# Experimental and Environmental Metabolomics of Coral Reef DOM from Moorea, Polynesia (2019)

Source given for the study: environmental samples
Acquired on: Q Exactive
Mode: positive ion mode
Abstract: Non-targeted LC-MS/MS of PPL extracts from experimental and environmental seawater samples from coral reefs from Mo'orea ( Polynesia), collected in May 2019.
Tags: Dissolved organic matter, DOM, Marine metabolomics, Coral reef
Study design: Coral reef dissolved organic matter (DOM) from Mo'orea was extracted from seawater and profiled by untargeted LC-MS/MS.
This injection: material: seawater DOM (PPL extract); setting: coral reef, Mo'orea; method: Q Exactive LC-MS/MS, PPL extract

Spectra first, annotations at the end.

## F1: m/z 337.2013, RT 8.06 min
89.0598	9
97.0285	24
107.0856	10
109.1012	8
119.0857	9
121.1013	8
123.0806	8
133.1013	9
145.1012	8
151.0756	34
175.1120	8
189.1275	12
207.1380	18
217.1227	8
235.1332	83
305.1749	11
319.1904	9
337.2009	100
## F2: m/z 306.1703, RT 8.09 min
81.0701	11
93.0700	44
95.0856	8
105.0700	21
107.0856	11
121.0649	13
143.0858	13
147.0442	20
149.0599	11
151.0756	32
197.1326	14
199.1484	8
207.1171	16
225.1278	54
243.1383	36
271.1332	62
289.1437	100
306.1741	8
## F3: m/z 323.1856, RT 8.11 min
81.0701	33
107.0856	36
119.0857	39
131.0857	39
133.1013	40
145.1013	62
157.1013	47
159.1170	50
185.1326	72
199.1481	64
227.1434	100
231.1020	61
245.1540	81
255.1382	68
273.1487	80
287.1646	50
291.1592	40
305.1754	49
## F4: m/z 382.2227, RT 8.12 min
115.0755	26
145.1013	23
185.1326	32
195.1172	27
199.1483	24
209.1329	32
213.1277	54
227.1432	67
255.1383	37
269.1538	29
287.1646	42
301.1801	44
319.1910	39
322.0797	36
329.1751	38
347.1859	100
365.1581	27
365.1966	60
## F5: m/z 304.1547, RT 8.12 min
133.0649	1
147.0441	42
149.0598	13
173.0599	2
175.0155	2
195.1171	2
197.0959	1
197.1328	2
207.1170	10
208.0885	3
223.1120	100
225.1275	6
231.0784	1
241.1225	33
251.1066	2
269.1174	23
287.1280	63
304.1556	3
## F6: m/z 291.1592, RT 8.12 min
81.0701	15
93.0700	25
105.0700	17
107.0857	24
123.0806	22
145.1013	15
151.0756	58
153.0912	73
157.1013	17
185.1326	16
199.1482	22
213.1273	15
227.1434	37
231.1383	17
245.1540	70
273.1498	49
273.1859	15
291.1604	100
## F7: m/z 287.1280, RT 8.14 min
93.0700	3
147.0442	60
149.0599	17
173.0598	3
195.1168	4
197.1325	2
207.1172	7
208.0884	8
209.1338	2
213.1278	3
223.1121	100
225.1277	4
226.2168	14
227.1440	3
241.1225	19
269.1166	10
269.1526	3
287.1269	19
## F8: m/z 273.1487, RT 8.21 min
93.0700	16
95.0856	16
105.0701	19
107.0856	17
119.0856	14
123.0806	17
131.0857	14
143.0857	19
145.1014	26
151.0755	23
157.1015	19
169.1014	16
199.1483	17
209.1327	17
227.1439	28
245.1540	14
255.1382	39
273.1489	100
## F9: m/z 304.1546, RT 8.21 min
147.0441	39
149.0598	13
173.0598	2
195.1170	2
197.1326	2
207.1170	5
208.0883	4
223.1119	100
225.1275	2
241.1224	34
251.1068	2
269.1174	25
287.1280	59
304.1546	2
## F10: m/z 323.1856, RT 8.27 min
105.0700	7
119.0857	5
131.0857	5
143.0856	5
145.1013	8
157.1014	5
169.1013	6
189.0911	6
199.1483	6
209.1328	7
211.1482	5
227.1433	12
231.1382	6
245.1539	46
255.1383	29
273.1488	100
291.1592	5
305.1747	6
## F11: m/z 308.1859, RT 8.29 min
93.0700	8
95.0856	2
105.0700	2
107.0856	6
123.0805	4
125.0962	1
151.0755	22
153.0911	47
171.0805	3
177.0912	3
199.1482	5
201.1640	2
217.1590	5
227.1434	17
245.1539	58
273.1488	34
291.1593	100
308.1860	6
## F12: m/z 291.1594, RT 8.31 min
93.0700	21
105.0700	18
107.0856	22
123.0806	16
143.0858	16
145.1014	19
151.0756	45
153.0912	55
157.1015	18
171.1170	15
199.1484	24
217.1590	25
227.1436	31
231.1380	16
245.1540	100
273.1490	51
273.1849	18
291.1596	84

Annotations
F1 (337.2013): Composition C19H29O5+; not identified further. Confidence 1.00.
Peaks:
  m/z 337.2009 C19H29O5+ (precursor)
  m/z 319.1904 C19H27O4+ (loss of H2O)
  m/z 305.1749 C18H25O4+ (loss of CH4O)
  m/z 235.1332 C14H19O3+ (loss of C5H10O2)
  m/z 217.1227 C14H17O2+ (loss of C5H12O3)
  m/z 207.1380 C13H19O2+ (loss of C6H10O3)
  m/z 189.1275 C13H17O+ (loss of C6H12O4)
  m/z 175.1120 C12H15O+ (loss of C7H14O4)
  m/z 151.0756 C9H11O2+ (loss of C10H18O3)
  m/z 145.1012 C11H13+ (loss of C8H16O5)
  m/z 133.1013 C10H13+
  m/z 123.0806 C8H11O+
  m/z 121.1013 C9H13+
  m/z 119.0857 C9H11+
  m/z 109.1012 C8H13+
  m/z 107.0856 C8H11+
  m/z 97.0285 C5H5O2+
F2 (306.1703): Ion C17H24NO4+, likely [M+NH4]+ of C17H20O4; structure open. Confidence 0.99.
Peaks:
  m/z 289.1437 C17H21O4+ (loss of NH3)
  m/z 271.1332 C17H19O3+ (loss of H2O + NH3)
  m/z 243.1383 C16H19O2+ (loss of CH5NO2)
  m/z 225.1278 C16H17O+ (loss of CH7NO3)
  m/z 207.1171 C16H15+ (loss of CH9NO4)
  m/z 199.1484 C15H19+ (loss of C2H5NO4)
  m/z 197.1326 C15H17+ (loss of C2H7NO4)
  m/z 151.0756 C9H11O2+ (loss of C8H13NO2)
  m/z 149.0599 C9H9O2+ (loss of C8H15NO2)
  m/z 147.0442 C9H7O2+ (loss of C8H17NO2)
  m/z 143.0858 C11H11+ (loss of C6H13NO4)
  m/z 121.0649 C8H9O+ (loss of C9H15NO3)
  m/z 107.0856 C8H11+ (loss of C9H13NO4)
  m/z 105.0700 C8H9+
  m/z 95.0856 C7H11+
  m/z 93.0700 C7H9+
  m/z 81.0701 C6H9+
F3 (323.1856): Composition C18H27O5+; not identified further.
Peaks:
  m/z 305.1754 C18H25O4+ (loss of H2O)
  m/z 291.1592 C17H23O4+ (loss of CH4O)
  m/z 287.1646 C18H23O3+ (loss of 2 H2O)
  m/z 273.1487 C17H21O3+ (loss of CH6O2)
  m/z 255.1382 C17H19O2+ (loss of CH8O3)
  m/z 245.1540 C16H21O2+ (loss of C2H6O3)
  m/z 227.1434 C16H19O+ (loss of C2H8O4)
  m/z 199.1481 C15H19+ (loss of C3H8O5)
  m/z 185.1326 C14H17+ (loss of C4H10O5)
  m/z 159.1170 C12H15+ (loss of C6H12O5)
  m/z 157.1013 C12H13+ (loss of C6H14O5)
  m/z 145.1013 C11H13+ (loss of C7H14O5)
  m/z 133.1013 C10H13+ (loss of C8H14O5)
  m/z 131.0857 C10H11+ (loss of C8H16O5)
  m/z 119.0857 C9H11+
  m/z 107.0856 C8H11+
  m/z 81.0701 C6H9+
F4 (382.2227): Ion C20H32NO6+, likely [M+NH4]+ of C20H28O6; structure open. Confidence 0.93.
Peaks:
  m/z 365.1966 C20H29O6+ (loss of NH3)
  m/z 347.1859 C20H27O5+ (loss of H2O + NH3)
  m/z 329.1751 C20H25O4+ (loss of 2 H2O + NH3)
  m/z 319.1910 C19H27O4+ (loss of CH5NO2)
  m/z 301.1801 C19H25O3+ (loss of CH7NO3)
  m/z 287.1646 C18H23O3+ (loss of C2H9NO3)
  m/z 269.1538 C18H21O2+ (loss of C2H11NO4)
  m/z 255.1383 C17H19O2+ (loss of C3H13NO4)
  m/z 209.1329 C16H17+ (loss of C4H15NO6)
  m/z 199.1483 C15H19+ (loss of C5H13NO6)
  m/z 195.1172 C15H15+ (loss of C5H17NO6)
  m/z 185.1326 C14H17+ (loss of C6H15NO6)
  m/z 145.1013 C11H13+
  m/z 115.0755 C6H11O2+
F5 (304.1547): Ion C17H22NO4+, likely [M+NH4]+ of C17H18O4; structure open.
Peaks:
  m/z 304.1556 C17H22NO4+ (precursor)
  m/z 287.1280 C17H19O4+ (loss of NH3)
  m/z 269.1174 C17H17O3+ (loss of H2O + NH3)
  m/z 241.1225 C16H17O2+ (loss of CH5NO2)
  m/z 225.1275 C16H17O+ (loss of CH5NO3)
  m/z 223.1120 C16H15O+ (loss of CH7NO3)
  m/z 207.1170 C16H15+ (loss of CH7NO4)
  m/z 149.0598 C9H9O2+ (loss of C8H13NO2)
  m/z 147.0441 C9H7O2+ (loss of C8H15NO2)
F6 (291.1592): Composition C17H23O4+; not identified further. Confidence 1.00.
Peaks:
  m/z 291.1604 C17H23O4+ (precursor)
  m/z 273.1498 C17H21O3+ (loss of H2O)
  m/z 245.1540 C16H21O2+ (loss of CH2O2)
  m/z 231.1383 C15H19O2+ (loss of C2H4O2)
  m/z 227.1434 C16H19O+ (loss of CH2O2 + H2O)
  m/z 213.1273 C15H17O+ (loss of C2H6O3)
  m/z 199.1482 C15H19+ (loss of C2H4O4)
  m/z 185.1326 C14H17+ (loss of C3H6O4)
  m/z 157.1013 C12H13+ (loss of C5H10O4)
  m/z 153.0912 C9H13O2+ (loss of C8H10O2)
  m/z 151.0756 C9H11O2+ (loss of C8H12O2)
  m/z 145.1013 C11H13+ (loss of C6H10O4)
  m/z 123.0806 C8H11O+ (loss of C9H12O3)
  m/z 107.0857 C8H11+ (loss of C9H12O4)
  m/z 105.0700 C8H9+ (loss of C9H14O4)
  m/z 93.0700 C7H9+ (loss of C10H14O4)
  m/z 81.0701 C6H9+
F7 (287.1280): Composition C17H19O4+; not identified further. Confidence 1.00.
Peaks:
  m/z 287.1269 C17H19O4+ (precursor)
  m/z 269.1166 C17H17O3+ (loss of H2O)
  m/z 241.1225 C16H17O2+ (loss of CH2O2)
  m/z 225.1277 C16H17O+ (loss of CH2O3)
  m/z 223.1121 C16H15O+ (loss of CH2O2 + H2O)
  m/z 207.1172 C16H15+ (loss of CH4O4)
  m/z 195.1168 C15H15+ (loss of C2H4O4)
  m/z 149.0599 C9H9O2+ (loss of C8H10O2)
  m/z 147.0442 C9H7O2+ (loss of C8H12O2)
F8 (273.1487): Composition C17H21O3+; not identified further. Confidence 1.00.
Peaks:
  m/z 273.1489 C17H21O3+ (precursor)
  m/z 255.1382 C17H19O2+ (loss of H2O)
  m/z 245.1540 C16H21O2+ (loss of CO)
  m/z 227.1439 C16H19O+ (loss of CH2O2)
  m/z 209.1327 C16H17+ (loss of CH2O2 + H2O)
  m/z 199.1483 C15H19+ (loss of C2H2O3)
  m/z 169.1014 C13H13+ (loss of C4H8O3)
  m/z 157.1015 C12H13+ (loss of C5H8O3)
  m/z 151.0755 C9H11O2+ (loss of C8H10O)
  m/z 145.1014 C11H13+ (loss of C6H8O3)
  m/z 143.0857 C11H11+ (loss of C6H10O3)
  m/z 131.0857 C10H11+ (loss of C7H10O3)
  m/z 123.0806 C8H11O+ (loss of C9H10O2)
  m/z 119.0856 C9H11+ (loss of C8H10O3)
  m/z 107.0856 C8H11+ (loss of C9H10O3)
  m/z 105.0701 C8H9+ (loss of C9H12O3)
  m/z 95.0856 C7H11+ (loss of C10H10O3)
  m/z 93.0700 C7H9+ (loss of C10H12O3)
F9 (304.1546): Composition C17H22NO4+; not identified further. Confidence 1.00.
Peaks:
  m/z 304.1546 C17H22NO4+ (precursor)
  m/z 287.1280 C17H19O4+ (loss of NH3)
  m/z 269.1174 C17H17O3+ (loss of H2O + NH3)
  m/z 241.1224 C16H17O2+ (loss of CH5NO2)
  m/z 223.1119 C16H15O+ (loss of CH7NO3)
  m/z 207.1170 C16H15+ (loss of CH7NO4)
  m/z 149.0598 C9H9O2+ (loss of C8H13NO2)
  m/z 147.0441 C9H7O2+ (loss of C8H15NO2)
F10 (323.1856): Ion C18H27O5+, likely [M+H]+ of C18H26O5; structure open.
Peaks:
  m/z 305.1747 C18H25O4+ (loss of H2O)
  m/z 291.1592 C17H23O4+ (loss of CH4O)
  m/z 273.1488 C17H21O3+ (loss of CH6O2)
  m/z 255.1383 C17H19O2+ (loss of CH8O3)
  m/z 245.1539 C16H21O2+ (loss of C2H6O3)
  m/z 231.1382 C15H19O2+ (loss of C3H8O3)
  m/z 227.1433 C16H19O+ (loss of C2H8O4)
  m/z 211.1482 C16H19+ (loss of C2H8O5)
  m/z 209.1328 C16H17+ (loss of C2H10O5)
  m/z 199.1483 C15H19+ (loss of C3H8O5)
  m/z 189.0911 C12H13O2+ (loss of C6H14O3)
  m/z 169.1013 C13H13+ (loss of C5H14O5)
  m/z 157.1014 C12H13+ (loss of C6H14O5)
  m/z 145.1013 C11H13+ (loss of C7H14O5)
  m/z 143.0856 C11H11+ (loss of C7H16O5)
  m/z 131.0857 C10H11+ (loss of C8H16O5)
  m/z 119.0857 C9H11+
  m/z 105.0700 C8H9+
F11 (308.1859): Ion C17H26NO4+, likely [M+NH4]+ of C17H22O4; structure open. Confidence 0.99.
Peaks:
  m/z 308.1860 C17H26NO4+ (precursor)
  m/z 291.1593 C17H23O4+ (loss of NH3)
  m/z 273.1488 C17H21O3+ (loss of H2O + NH3)
  m/z 245.1539 C16H21O2+ (loss of CH5NO2)
  m/z 227.1434 C16H19O+ (loss of CH7NO3)
  m/z 217.1590 C15H21O+ (loss of C2H5NO3)
  m/z 199.1482 C15H19+ (loss of C2H7NO4)
  m/z 153.0911 C9H13O2+ (loss of C8H13NO2)
  m/z 151.0755 C9H11O2+ (loss of C8H15NO2)
  m/z 107.0856 C8H11+
  m/z 93.0700 C7H9+
F12 (291.1594): Level 3: related to the [M+H]+ ion of a known compound, CC(C(=O)O)=C1CCC2(C)CCC(=O)C(C)C2C1=O, with +C2H2 (+26.0157 Da). Ion C17H23O4+, neutral C17H22O4. The formula is firmer than the structure. May be an in-source fragment of F11.
Peaks:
  m/z 291.1596 C17H23O4+ (precursor)
  m/z 273.1490 C17H21O3+ (loss of H2O)
  m/z 245.1540 C16H21O2+ (loss of CH2O2)
  m/z 231.1380 C15H19O2+ (loss of C2H4O2)
  m/z 227.1436 C16H19O+ (loss of CH2O2 + H2O)
  m/z 217.1590 C15H21O+ (loss of C2H2O3)
  m/z 199.1484 C15H19+ (loss of C2H4O4)
  m/z 171.1170 C13H15+ (loss of C4H8O4)
  m/z 157.1015 C12H13+ (loss of C5H10O4)
  m/z 151.0756 C9H11O2+ (loss of C8H12O2)
  m/z 145.1014 C11H13+ (loss of C6H10O4)
  m/z 143.0858 C11H11+ (loss of C6H12O4)
  m/z 123.0806 C8H11O+ (loss of C9H12O3)
  m/z 107.0856 C8H11+ (loss of C9H12O4)
  m/z 105.0700 C8H9+ (loss of C9H14O4)
  m/z 93.0700 C7H9+ (loss of C10H14O4)
